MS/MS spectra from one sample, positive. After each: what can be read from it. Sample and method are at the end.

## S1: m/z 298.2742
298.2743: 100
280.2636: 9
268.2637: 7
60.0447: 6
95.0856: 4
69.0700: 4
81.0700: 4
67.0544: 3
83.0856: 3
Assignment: Composition C18H36NO2+; not identified further. Estimated probability 1.00.

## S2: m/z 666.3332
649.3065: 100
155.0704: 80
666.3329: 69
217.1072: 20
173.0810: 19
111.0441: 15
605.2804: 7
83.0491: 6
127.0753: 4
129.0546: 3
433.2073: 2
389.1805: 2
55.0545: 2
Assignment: Fragment formulas: 649.3065 C30H49O15+, 605.2804 C28H45O14+, 217.1072 C10H17O5+, 173.0810 C8H13O4+, 155.0704 C8H11O3+, 111.0441 C6H7O2+. Likely formula C30H48O15 ([M+NH4]+, ion C30H52NO15+). Likely class: Carboxylic acids and derivatives. Estimated probability 0.94.
Possible structures for C30H48O15 [M+NH4]+ (probability): O=C1CCCCC(=O)OCCOCCOC(=O)CCCCC(=O)OCCOCCOC(=O)CCCCC(=O)OCCOCCO1 (in silico) 21%; other 79%

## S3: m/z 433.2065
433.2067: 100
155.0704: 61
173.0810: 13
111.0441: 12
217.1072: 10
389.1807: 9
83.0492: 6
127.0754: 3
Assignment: Fragments: 173.0810 C8H13O4+, 155.0704 C8H11O3+. Composition C20H33O10+; not identified further. Likely class: Carboxylic acids and derivatives. Estimated probability 0.94.

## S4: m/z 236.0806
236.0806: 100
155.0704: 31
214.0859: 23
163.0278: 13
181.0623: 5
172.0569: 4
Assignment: No confident match or formula.

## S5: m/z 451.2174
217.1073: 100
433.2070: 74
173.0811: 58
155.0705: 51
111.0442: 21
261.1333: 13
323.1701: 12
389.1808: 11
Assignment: Fragment formulas: 433.2070 C20H33O10+, 217.1073 C10H17O5+, 173.0811 C8H13O4+. Likely formula C20H34O11 ([M+H]+, ion C20H35O11+). Likely class: Carboxylic acids and derivatives. Estimated probability 0.96.
Possible structures for C20H34O11 [M+H]+ (probability): O=C(O)CCCCC(=O)OCCOCCOC(=O)CCCCC(=O)OCCOCCO (in silico) 8%; O=C(CCCCC(=O)OCCOCCOC(=O)CCCCC(=O)OCCO)OCCO (in silico) 6%; other 86%

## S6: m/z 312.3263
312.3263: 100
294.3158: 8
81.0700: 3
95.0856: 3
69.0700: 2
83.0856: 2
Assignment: Fragments: 294.3158 C20H40N+, 95.0856 C7H11+, 81.0700 C6H9+. Likely formula C20H41NO ([M+H]+, ion C20H42NO+). Estimated probability 0.77.

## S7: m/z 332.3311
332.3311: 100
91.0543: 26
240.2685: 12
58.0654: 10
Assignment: Fragment formulas: 240.2685 C16H34N+, 91.0543 C7H7+. Benzyl-dimethyl-tetradecylammonium, CCCCCCCCCCCCCC[N+](C)(C)Cc1ccccc1 or a close isomer (C23H42N, [M]+). Likely class: Benzene and substituted derivatives. Estimated probability 0.97.
Possible structures for C23H42N [M]+ (probability): Benzyl-dimethyl-tetradecylammonium, CCCCCCCCCCCCCC[N+](C)(C)Cc1ccccc1 97%; other 3%

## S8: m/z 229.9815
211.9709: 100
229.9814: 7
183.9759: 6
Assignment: Likely formula C8H8BrNO2 ([M+H]+, ion C8H9BrNO2+). Likely class: Benzene and substituted derivatives. Estimated probability 1.00.
Possible structures for C8H8BrNO2 [M+H]+ (probability): 2-amino-3-bromo-5-methylbenzoic acid, Cc1cc(Br)c(N)c(C(=O)O)c1 7%; 2-amino-5-bromo-3-methylbenzoic acid, Cc1cc(Br)cc(C(=O)O)c1N 6%; other 87%

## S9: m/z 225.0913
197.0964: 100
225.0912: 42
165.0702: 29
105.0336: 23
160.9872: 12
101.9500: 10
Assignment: Fragment formulas: 197.0964 C14H13O+, 165.0702 C13H9+, 105.0336 C7H5O+. Composition C15H13O2+; not identified further. Estimated probability 1.00.
Possible structures for C15H14O3 [M+H-H2O]+ (probability): methyl 2-hydroxy-2,2-diphenylacetate, COC(=O)C(O)(c1ccccc1)c1ccccc1 49%; other 51%

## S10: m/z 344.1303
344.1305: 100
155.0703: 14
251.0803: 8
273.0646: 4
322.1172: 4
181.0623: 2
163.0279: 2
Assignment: No annotation.

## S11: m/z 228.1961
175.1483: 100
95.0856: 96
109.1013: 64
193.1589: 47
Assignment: Composition C13H26NO2+; not identified further. Estimated probability 0.98.

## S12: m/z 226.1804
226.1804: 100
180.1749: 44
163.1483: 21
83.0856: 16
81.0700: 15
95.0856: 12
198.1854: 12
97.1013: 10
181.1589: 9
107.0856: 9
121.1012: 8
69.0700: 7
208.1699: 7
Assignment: Assigned ions: 180.1749 C12H22N+, 163.1483 C12H19+. Composition C13H24NO2+; not identified further. Estimated probability 1.00.

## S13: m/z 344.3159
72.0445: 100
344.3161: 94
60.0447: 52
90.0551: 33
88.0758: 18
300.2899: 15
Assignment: Fragments: 90.0551 C3H8NO2+, 88.0758 C4H10NO+, 72.0445 C3H6NO+, 60.0447 C2H6NO+. Composition C20H42NO3+; not identified further. Estimated probability 0.98.

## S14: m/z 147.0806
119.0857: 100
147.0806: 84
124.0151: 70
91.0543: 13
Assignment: Composition C10H11O+; not identified further. Likely class: Benzene and substituted derivatives. Estimated probability 1.00.

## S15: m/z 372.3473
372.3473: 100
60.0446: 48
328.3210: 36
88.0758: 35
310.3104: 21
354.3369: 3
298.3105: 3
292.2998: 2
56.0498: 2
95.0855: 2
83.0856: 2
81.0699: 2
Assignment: Best ion formula, uncertain: C22H46NO3+. Estimated probability 0.75.

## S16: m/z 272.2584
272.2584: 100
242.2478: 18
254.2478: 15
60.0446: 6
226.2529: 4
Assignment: Main product ions: 254.2478 C16H32NO+, 242.2478 C15H32NO+. Likely formula C16H33NO2 ([M+H]+, ion C16H34NO2+). Estimated probability 0.90.

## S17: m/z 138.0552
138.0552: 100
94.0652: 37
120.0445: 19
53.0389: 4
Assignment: Composition C7H8NO2+; not identified further. Estimated probability 1.00.

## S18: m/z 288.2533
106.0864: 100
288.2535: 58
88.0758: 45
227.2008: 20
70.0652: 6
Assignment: Lauryl diethanolamide, CCCCCCCCCCCC(=O)N(CCO)CCO or a close isomer (C16H33NO3, [M+H]+). Likely class: Fatty Acyls. Estimated probability 0.99.
Possible structures for C16H33NO3 [M+H]+ (probability): Lauryl diethanolamide, CCCCCCCCCCCC(=O)N(CCO)CCO 16%; other 84%

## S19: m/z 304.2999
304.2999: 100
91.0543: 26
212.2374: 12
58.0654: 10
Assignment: Main product ions: 212.2374 C14H30N+, 91.0543 C7H7+, 58.0654 C3H8N+. Benzododecinium, CCCCCCCCCCCC[N+](C)(C)Cc1ccccc1 or a close isomer (C21H38N, [M]+). Likely class: Benzene and substituted derivatives. Estimated probability 0.97.
Possible structures for C21H38N [M]+ (probability): Benzododecinium, CCCCCCCCCCCC[N+](C)(C)Cc1ccccc1 97%; other 3%

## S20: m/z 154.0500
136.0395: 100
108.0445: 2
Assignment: Likely formula C7H7NO3 ([M+H]+, ion C7H8NO3+). Likely class: Benzene and substituted derivatives. Estimated probability 0.99.
Possible structures for C7H7NO3 [M+H]+ (probability): 5-Aminosalicylic acid, Nc1ccc(O)c(C(=O)O)c1 18%; 3-Hydroxyanthranilic acid, Nc1c(O)cccc1C(=O)O 6%; 2-Amino-5-hydroxybenzoic acid, Nc1ccc(O)cc1C(=O)O 4%; other 72%

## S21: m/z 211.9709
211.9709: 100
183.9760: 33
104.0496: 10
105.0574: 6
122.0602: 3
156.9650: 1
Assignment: Composition C8H7BrNO+; not identified further. Estimated probability 0.99.
Possible structures for C8H6BrNO [M+H]+ (probability): 4-bromo-1,3-dihydroindol-2-one, O=C1Cc2c(Br)cccc2N1 4%; 5-Bromooxindole, O=C1Cc2cc(Br)ccc2N1 4%; 7-bromo-1,3-dihydroindol-2-one, O=C1Cc2cccc(Br)c2N1 3%; other 89%

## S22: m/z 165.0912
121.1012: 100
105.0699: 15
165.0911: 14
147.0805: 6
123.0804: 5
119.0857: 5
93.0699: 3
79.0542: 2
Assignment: Fragment formulas: 147.0805 C10H11O+, 123.0804 C8H11O+, 121.1012 C9H13+, 119.0857 C9H11+, 105.0699 C8H9+. Composition C10H13O2+; not identified further. Likely class: Benzene and substituted derivatives. Estimated probability 1.00.

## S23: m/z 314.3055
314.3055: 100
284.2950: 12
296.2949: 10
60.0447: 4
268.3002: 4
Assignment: Assigned ions: 296.2949 C19H38NO+, 284.2950 C18H38NO+, 268.3002 C18H38N+, 60.0447 C2H6NO+. Composition C19H40NO2+; not identified further. Estimated probability 1.00.

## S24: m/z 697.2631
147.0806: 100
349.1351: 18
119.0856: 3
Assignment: Composition C44H43O4P2+; not identified further. Likely class: Benzene and substituted derivatives. Estimated probability 0.90.
Possible structures for C22H21O2P [2M+H]+ (probability): Diphenyl(2,4,6-trimethylbenzoyl)phosphine oxide, Cc1cc(C)c(C(=O)P(=O)(c2ccccc2)c2ccccc2)c(C)c1 30%; diphenylphosphoryl-(2,3,6-trimethylphenyl)methanone, Cc1ccc(C)c(C(=O)P(=O)(c2ccccc2)c2ccccc2)c1C 7%; diphenylphosphanyl 2,3,4-trimethylbenzoate, Cc1ccc(C(=O)OP(c2ccccc2)c2ccccc2)c(C)c1C 5%; other 58%

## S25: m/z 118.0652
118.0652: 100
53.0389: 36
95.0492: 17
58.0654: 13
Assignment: Composition C8H8N+; not identified further. Estimated probability 1.00.
